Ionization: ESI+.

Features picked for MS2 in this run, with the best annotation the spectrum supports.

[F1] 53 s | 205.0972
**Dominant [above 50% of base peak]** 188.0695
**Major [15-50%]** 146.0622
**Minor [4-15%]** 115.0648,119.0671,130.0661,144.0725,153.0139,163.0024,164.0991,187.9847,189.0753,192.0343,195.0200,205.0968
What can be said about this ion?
Tryptophan, NC(Cc1c[nH]c2ccccc12)C(=O)O; C11H12N2O2, [M+H]+. No standard was run. Likely class: Indoles and derivatives.
Fragment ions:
130.0661: C9H8N+ indolylmethyl (quinolinium)
188.0695: C11H10NO2+
205.0968: precursor
Candidates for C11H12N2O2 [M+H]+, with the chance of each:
Tryptophan, NC(Cc1c[nH]c2ccccc12)C(=O)O: 92%
other: 8%

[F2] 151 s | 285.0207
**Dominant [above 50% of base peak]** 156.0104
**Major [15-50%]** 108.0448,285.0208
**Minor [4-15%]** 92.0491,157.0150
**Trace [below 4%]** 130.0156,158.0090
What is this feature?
Sulfachloropyridazine, Nc1ccc(S(=O)(=O)Nc2ccc(Cl)nn2)cc1; C10H9ClN4O2S, [M+H]+. No standard was run.
Fragment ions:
92.0491: C6H6N+
108.0448: C6H6NO+
156.0104: C6H6NO2S+
285.0208: precursor
Candidates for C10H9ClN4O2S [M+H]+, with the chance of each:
Sulfachloropyridazine, Nc1ccc(S(=O)(=O)Nc2ccc(Cl)nn2)cc1: 91%
Sulfaclozine, Nc1ccc(S(=O)(=O)Nc2cncc(Cl)n2)cc1: 4%
other: 5%

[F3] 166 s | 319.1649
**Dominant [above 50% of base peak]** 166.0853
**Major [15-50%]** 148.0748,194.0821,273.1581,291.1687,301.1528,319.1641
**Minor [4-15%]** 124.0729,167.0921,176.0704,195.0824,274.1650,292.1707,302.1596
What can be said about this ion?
Ion C17H23N2O4+, likely [M+H]+ of C17H22N2O4; structure open.
Fragment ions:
148.0748: C9H10NO+
166.0853: C9H12NO2+
176.0704: C10H10NO2+
194.0821: C10H12NO3+
273.1581: C16H21N2O2+
291.1687: C16H23N2O3+
301.1528: C17H21N2O3+

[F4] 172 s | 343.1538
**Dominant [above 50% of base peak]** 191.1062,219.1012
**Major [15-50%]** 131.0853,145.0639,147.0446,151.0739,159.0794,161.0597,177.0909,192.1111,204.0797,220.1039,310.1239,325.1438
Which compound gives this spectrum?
Composition C20H23O5+; not identified further.
Fragment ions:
131.0853: C10H11+
145.0639: C10H9O+
147.0446: C9H7O2+
159.0794: C11H11O+
161.0597: C10H9O2+
177.0909: C11H13O2+
191.1062: C12H15O2+
219.1012: C13H15O3+
325.1438: C20H21O4+

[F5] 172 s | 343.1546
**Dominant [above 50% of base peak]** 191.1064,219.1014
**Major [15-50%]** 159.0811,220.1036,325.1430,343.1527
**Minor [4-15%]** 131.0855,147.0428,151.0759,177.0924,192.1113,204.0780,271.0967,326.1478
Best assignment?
Composition C20H23O5+; not identified further.
Fragment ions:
131.0855: C10H11+
151.0759: C9H11O2+
159.0811: C11H11O+
191.1064: C12H15O2+
219.1014: C13H15O3+
271.0967: C16H15O4+
325.1430: C20H21O4+
343.1527: precursor

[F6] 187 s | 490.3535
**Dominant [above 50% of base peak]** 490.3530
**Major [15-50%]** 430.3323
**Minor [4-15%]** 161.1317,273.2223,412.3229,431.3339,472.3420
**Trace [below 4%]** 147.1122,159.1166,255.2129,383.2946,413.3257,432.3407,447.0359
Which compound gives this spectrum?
Ion C29H48NO5+, likely [M+H]+ of C29H47NO5; structure open.
Fragment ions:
161.1317: C12H17+
273.2223: C19H29O+
383.2946: C26H39O2+
412.3229: C27H42NO2+
430.3323: C27H44NO3+
472.3420: C29H46NO4+
490.3530: precursor
Candidates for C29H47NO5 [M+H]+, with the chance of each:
CC(=O)OC1CC(CO)CNC12OC1CC3C4CCC5CC(O)CCC5(C)C4CCC3(C)C1C2C (in silico): 15%
CC(=O)OC1CCC2(C)C(CCC3C2CCC2(C)C3CC3OC4(NCC(CO)CC4O)C(C)C32)C1 (in silico): 3%
other: 82%

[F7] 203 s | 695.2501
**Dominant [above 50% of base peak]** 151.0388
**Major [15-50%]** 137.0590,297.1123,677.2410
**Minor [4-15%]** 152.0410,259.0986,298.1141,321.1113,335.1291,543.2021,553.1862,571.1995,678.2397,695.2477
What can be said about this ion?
Composition C40H39O11+; not identified further.
Fragment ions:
137.0590: C8H9O2+
151.0388: C8H7O3+
297.1123: C18H17O4+
321.1113: C20H17O4+
335.1291: C21H19O4+
543.2021: C32H31O8+
553.1862: C33H29O8+
571.1995: C33H31O9+
677.2410: C40H37O10+
695.2477: precursor

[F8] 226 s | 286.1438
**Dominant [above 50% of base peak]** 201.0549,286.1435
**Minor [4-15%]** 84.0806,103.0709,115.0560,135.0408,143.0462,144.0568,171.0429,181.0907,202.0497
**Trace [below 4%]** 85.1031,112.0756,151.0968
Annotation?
Composition C17H20NO3+; not identified further. Likely class: Benzodioxoles.
Fragment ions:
84.0806: C5H10N+
112.0756: C6H10NO+
171.0429: C11H7O2+
201.0549: C12H9O3+
202.0497: C11H8NO3+
286.1435: precursor

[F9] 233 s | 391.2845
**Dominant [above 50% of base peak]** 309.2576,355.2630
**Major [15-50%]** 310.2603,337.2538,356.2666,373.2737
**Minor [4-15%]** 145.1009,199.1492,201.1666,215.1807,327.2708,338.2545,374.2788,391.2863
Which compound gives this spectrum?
Neutral formula C24H38O4 ([M+H]+); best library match 12-Ketolithocholic acid, SMILES CC(CCC(=O)O)C1CCC2C3CCC4CC(O)CCC4(C)C3CC(=O)C12C. Belongs to Lipids and lipid-like molecules > Steroids and steroid derivatives.
Fragment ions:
145.1009: C11H13+
199.1492: C15H19+
215.1807: C16H23+
309.2576: C23H33+
337.2538: C24H33O+
355.2630: C24H35O2+
373.2737: C24H37O3+
391.2863: precursor

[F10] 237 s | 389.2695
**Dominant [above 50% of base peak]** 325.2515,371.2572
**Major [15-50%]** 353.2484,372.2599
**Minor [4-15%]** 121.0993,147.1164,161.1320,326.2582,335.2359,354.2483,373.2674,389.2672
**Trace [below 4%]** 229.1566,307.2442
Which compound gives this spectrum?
Composition C24H37O4+; not identified further. Likely class: Steroids and steroid derivatives.
Fragment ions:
147.1164: C11H15+
161.1320: C12H17+
325.2515: C23H33O+
326.2582: C23H34O+•
335.2359: C24H31O+
353.2484: C24H33O2+
371.2572: C24H35O3+
389.2672: precursor

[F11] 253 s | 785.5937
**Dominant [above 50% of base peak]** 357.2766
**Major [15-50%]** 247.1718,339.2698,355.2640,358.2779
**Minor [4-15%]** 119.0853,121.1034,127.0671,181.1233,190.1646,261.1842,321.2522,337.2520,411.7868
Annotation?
Composition C48H81O8+; not identified further.
Fragment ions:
119.0853: C9H11+
181.1233: C11H17O2+
261.1842: C17H25O2+
337.2520: C24H33O+
339.2698: C24H35O+
355.2640: C24H35O2+
357.2766: C24H37O2+

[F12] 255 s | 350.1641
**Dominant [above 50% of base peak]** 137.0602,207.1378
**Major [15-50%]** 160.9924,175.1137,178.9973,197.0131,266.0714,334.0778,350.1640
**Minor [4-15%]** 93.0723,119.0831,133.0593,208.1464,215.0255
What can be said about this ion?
No annotation.

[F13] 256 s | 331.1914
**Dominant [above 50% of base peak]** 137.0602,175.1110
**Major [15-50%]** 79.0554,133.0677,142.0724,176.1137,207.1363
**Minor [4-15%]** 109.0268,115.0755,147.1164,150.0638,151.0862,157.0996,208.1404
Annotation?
Ion C20H27O4+, likely [M+H]+ of C20H26O4; structure open. Likely class: Dibenzylbutane lignans.
Fragment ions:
115.0755: C6H11O2+
137.0602: C8H9O2+
147.1164: C11H15+
175.1110: C12H15O+
207.1363: C13H19O2+
Candidates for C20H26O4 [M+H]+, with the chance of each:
dihydroguaiaretic acid, COc1cc(CC(C)C(C)Cc2ccc(O)c(OC)c2)ccc1O: 46%
dimethylnordihydroguarierate acid, COc1ccc(CC(C)C(C)Cc2ccc(OC)c(O)c2)cc1O: 8%
other: 46%

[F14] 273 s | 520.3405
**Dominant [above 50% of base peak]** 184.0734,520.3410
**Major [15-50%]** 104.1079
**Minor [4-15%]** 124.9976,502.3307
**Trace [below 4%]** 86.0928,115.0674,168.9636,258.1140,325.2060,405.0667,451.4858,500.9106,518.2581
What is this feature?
Fragments are those of a lysophosphatidylcholine. Mass fits LPC 18:2, C26H50NO7P, as [M+H]+.
Fragment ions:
104.1079: C5H14NO+
184.0734: C5H15NO4P+
502.3307: C26H49NO6P+
520.3410: precursor

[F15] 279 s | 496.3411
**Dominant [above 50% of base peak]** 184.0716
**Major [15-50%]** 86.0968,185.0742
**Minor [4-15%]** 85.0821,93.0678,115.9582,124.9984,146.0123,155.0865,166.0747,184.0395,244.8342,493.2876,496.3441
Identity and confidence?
Composition C24H51NO7P+; not identified further.
Fragment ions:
86.0968: C5H12N+
184.0716: C9H12O4+•
496.3441: precursor

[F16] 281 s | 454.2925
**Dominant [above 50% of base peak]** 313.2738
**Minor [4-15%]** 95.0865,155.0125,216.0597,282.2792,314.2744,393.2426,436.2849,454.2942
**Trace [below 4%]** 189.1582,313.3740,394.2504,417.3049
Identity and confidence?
[M+H]+ of LPE 16:0, C21H44NO7P (rule-based lipid annotation).
Fragment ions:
95.0865: C7H11+
282.2792: C18H36NO+
313.2738: C19H37O3+
436.2849: C21H43NO6P+
454.2942: precursor

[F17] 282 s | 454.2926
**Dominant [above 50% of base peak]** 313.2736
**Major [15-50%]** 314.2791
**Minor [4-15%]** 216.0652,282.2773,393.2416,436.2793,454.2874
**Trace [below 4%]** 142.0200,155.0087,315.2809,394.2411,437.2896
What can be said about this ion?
[M+H]+ of LPE 16:0, C21H44NO7P (rule-based lipid annotation).
Fragment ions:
282.2773: C18H36NO+
313.2736: C19H37O3+
393.2416: C19H38O6P+
436.2793: C21H43NO6P+
454.2874: precursor

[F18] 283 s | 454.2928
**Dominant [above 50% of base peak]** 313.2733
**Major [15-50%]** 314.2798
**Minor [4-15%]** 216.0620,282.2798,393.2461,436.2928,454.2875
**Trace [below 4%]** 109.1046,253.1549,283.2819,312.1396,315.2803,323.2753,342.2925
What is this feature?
Fragments are those of a lysophosphatidylethanolamine. Mass fits LPE 16:0, C21H44NO7P, as [M+H]+.
Fragment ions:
216.0620: C5H15NO6P+
282.2798: C18H36NO+
313.2733: C19H37O3+
454.2875: precursor

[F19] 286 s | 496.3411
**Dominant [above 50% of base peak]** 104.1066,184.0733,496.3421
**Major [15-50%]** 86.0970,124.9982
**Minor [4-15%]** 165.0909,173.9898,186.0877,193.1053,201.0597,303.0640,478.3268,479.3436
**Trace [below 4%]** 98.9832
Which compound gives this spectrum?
LPC 16:0, C24H50NO7P, [M+H]+; lysophosphatidylcholine by its class-specific fragments.
Fragment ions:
86.0970: C5H12N+
104.1066: C5H14NO+
165.0909: C10H13O2+
184.0733: C5H15NO4P+
186.0877: C5H17NO4P+
478.3268: C24H49NO6P+
496.3421: precursor

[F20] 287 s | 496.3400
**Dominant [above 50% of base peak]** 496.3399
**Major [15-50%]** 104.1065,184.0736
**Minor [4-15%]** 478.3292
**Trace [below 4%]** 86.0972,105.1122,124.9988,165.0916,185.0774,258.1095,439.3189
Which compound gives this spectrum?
Level 3: LPC 16:0 | C24H50NO7P | [M+H]+.
Fragment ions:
86.0972: C5H12N+
104.1065: C5H14NO+
124.9988: C2H6O4P+
184.0736: C5H15NO4P+
258.1095: C8H21NO6P+
478.3292: C24H49NO6P+
496.3399: precursor

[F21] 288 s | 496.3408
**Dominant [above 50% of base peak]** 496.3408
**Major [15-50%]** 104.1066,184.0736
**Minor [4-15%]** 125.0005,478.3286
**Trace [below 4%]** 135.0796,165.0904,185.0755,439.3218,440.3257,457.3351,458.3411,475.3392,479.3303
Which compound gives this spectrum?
Fragments are those of a lysophosphatidylcholine. Mass fits LPC 16:0, C24H50NO7P, as [M+H]+.
Fragment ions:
104.1066: C5H14NO+
125.0005: C2H6O4P+
165.0904: C10H13O2+
184.0736: C5H15NO4P+
478.3286: C24H49NO6P+
496.3408: precursor

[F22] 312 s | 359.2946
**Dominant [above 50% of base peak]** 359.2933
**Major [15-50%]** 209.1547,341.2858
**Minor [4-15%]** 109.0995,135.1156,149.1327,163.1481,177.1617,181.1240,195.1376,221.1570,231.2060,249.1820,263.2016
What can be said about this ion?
Composition C24H39O2+; not identified further. Likely class: Steroids and steroid derivatives.
Fragment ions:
135.1156: C10H15+
149.1327: C11H17+
163.1481: C12H19+
195.1376: C12H19O2+
209.1547: C13H21O2+
263.2016: C17H27O2+
341.2858: C24H37O+
359.2933: precursor

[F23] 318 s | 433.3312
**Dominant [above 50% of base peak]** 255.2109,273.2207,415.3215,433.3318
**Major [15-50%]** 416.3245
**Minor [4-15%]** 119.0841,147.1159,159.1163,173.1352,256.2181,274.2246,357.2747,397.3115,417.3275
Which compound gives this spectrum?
Composition C27H45O4+; not identified further.
Fragment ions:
147.1159: C11H15+
159.1163: C12H15+
255.2109: C19H27+
273.2207: C19H29O+
397.3115: C27H41O2+
415.3215: C27H43O3+

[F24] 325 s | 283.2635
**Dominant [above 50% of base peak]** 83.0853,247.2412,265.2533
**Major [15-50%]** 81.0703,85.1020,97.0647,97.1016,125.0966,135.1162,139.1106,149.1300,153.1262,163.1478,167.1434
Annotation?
Composition C18H35O2+; not identified further.
Fragment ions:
81.0703: C6H9+
83.0853: C6H11+
85.1020: C6H13+
97.0647: C6H9O+
97.1016: C7H13+
125.0966: C8H13O+
135.1162: C10H15+
139.1106: C9H15O+
153.1262: C10H17O+
167.1434: C11H19O+
247.2412: C18H31+
265.2533: C18H33O+

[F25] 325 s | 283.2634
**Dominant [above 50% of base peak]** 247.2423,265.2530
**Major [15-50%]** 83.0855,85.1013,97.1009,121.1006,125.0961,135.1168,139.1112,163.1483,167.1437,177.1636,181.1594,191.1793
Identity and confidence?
Composition C18H35O2+; not identified further.
Fragment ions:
83.0855: C6H11+
85.1013: C6H13+
97.1009: C7H13+
121.1006: C9H13+
125.0961: C8H13O+
135.1168: C10H15+
139.1112: C9H15O+
167.1437: C11H19O+
181.1594: C12H21O+
247.2423: C18H31+
265.2530: C18H33O+

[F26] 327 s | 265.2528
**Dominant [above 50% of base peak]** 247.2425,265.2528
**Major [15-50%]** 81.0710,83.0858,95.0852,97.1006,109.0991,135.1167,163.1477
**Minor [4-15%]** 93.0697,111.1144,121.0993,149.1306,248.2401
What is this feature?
[M+H-H2O]+ of FA 18:1, C18H34O2.
Fragment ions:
83.0858: C6H11+
93.0697: C7H9+
95.0852: C7H11+
97.1006: C7H13+
135.1167: C10H15+
163.1477: C12H19+
247.2425: C18H31+
265.2528: precursor

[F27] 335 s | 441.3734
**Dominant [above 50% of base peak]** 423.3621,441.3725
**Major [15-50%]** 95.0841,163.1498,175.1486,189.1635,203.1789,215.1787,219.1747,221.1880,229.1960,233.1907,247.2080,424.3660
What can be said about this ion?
Composition C30H49O2+; not identified further.
Fragment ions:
175.1486: C13H19+
189.1635: C14H21+
203.1789: C15H23+
215.1787: C16H23+
219.1747: C15H23O+
229.1960: C17H25+
233.1907: C16H25O+
423.3621: C30H47O+
441.3725: precursor
Candidates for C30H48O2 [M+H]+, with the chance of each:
Soyaspongenol C, CC1(C)C=CC2(C)CCC3(C)C(=CCC4C5(C)CCC(O)C(C)(CO)C5CCC43C)C2C1: 9%
allobetulone, CC1(C)CCC23CCC4(C)C(CCC5C6(C)CCC(=O)C(C)(C)C6CCC54C)C2C1OC3: 7%
CC1(C)CCC23CCC4(C)C(CCC5C6(C)CC(=O)CC(C)(C)C6CCC54C)C2C1OC3: 6%
other: 78%

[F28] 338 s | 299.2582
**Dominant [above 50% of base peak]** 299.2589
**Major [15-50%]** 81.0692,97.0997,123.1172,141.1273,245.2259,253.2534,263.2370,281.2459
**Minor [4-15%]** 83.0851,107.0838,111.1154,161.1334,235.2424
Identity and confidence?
Composition C18H35O3+; not identified further.
Fragment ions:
81.0692: C6H9+
83.0851: C6H11+
123.1172: C9H15+
141.1273: C9H17O+
161.1334: C12H17+
235.2424: C17H31+
245.2259: C18H29+
253.2534: C17H33O+
263.2370: C18H31O+
281.2459: C18H33O2+
299.2589: precursor

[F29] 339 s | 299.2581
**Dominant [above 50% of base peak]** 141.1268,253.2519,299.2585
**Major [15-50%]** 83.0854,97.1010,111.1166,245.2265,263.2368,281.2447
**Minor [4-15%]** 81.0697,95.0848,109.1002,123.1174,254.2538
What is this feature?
Composition C18H35O3+; not identified further.
Fragment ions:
81.0697: C6H9+
83.0854: C6H11+
95.0848: C7H11+
97.1010: C7H13+
109.1002: C8H13+
111.1166: C8H15+
123.1174: C9H15+
141.1268: C9H17O+
245.2265: C18H29+
253.2519: C17H33O+
263.2368: C18H31O+
299.2585: precursor

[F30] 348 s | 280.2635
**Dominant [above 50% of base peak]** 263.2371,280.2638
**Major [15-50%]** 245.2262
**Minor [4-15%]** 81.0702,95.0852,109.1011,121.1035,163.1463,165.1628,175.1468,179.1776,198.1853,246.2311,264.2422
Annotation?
Composition C18H34NO+; not identified further.
Fragment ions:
81.0702: C6H9+
95.0852: C7H11+
109.1011: C8H13+
165.1628: C12H21+
198.1853: C12H24NO+
245.2262: C18H29+
263.2371: C18H31O+
280.2638: precursor

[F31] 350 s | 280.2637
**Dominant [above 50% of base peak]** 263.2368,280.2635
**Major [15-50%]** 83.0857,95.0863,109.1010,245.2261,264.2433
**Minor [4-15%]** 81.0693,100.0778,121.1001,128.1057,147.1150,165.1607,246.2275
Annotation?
Composition C18H34NO+; not identified further.
Fragment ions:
81.0693: C6H9+
83.0857: C6H11+
95.0863: C7H11+
109.1010: C8H13+
121.1001: C9H13+
245.2261: C18H29+
263.2368: C18H31O+
280.2635: precursor

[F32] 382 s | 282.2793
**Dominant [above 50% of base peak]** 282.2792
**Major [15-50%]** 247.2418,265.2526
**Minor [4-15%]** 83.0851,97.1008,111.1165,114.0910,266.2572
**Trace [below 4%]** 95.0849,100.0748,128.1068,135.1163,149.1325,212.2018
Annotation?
Composition C18H36NO+; not identified further.
Fragment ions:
83.0851: C6H11+
95.0849: C7H11+
97.1008: C7H13+
100.0748: C5H10NO+
111.1165: C8H15+
114.0910: C6H12NO+
128.1068: C7H14NO+
135.1163: C10H15+
149.1325: C11H17+
212.2018: C13H26NO+
247.2418: C18H31+
265.2526: C18H33O+
282.2792: precursor

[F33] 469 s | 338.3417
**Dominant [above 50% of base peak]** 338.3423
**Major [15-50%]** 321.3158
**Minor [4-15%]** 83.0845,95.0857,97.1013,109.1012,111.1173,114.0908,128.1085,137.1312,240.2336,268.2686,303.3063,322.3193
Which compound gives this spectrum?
Ion C22H44NO+, likely [M+H]+ of C22H43NO; structure open.
Fragment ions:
83.0845: C6H11+
95.0857: C7H11+
97.1013: C7H13+
109.1012: C8H13+
111.1173: C8H15+
114.0908: C6H12NO+
240.2336: C15H30NO+
303.3063: C22H39+
321.3158: C22H41O+
338.3423: precursor

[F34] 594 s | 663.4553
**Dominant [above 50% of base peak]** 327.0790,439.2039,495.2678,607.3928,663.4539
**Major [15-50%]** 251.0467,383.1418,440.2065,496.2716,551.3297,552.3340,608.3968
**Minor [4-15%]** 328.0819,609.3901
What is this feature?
[M+H]+ of Tris(2,4-di-tert-butylphenyl)phosphate (C42H63O4P); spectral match. CC(C)(C)c1cc(C(C)(C)C)ccc1OP(=O)(Oc1ccc(C(C)(C)C)cc1C(C)(C)C)Oc1ccc(C(C)(C)C)cc1C(C)(C)C.
Fragment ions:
383.1418: C22H24O4P+
439.2039: C26H32O4P+
495.2678: C30H40O4P+
551.3297: C34H48O4P+
607.3928: C38H56O4P+
663.4539: precursor

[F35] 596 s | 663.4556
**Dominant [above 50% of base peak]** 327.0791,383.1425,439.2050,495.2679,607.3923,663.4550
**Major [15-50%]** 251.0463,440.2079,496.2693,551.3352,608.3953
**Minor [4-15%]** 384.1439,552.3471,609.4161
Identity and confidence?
[M+H]+ of C42H63O4P. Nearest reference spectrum Tris(2,4-di-tert-butylphenyl)phosphate, CC(C)(C)c1ccc(OP(=O)(Oc2ccc(C(C)(C)C)cc2C(C)(C)C)Oc2ccc(C(C)(C)C)cc2C(C)(C)C)c(C(C)(C)C)c1; the fit is partial, so an isomer is as likely.
Fragment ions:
383.1425: C22H24O4P+
439.2050: C26H32O4P+
495.2679: C30H40O4P+
607.3923: C38H56O4P+
663.4550: precursor

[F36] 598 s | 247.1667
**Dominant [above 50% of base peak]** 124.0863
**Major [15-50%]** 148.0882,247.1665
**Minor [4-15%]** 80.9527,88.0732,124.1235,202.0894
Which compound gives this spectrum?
Composition C12H19N6+; not identified further.
Fragment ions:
124.0863: C6H10N3+
247.1665: precursor
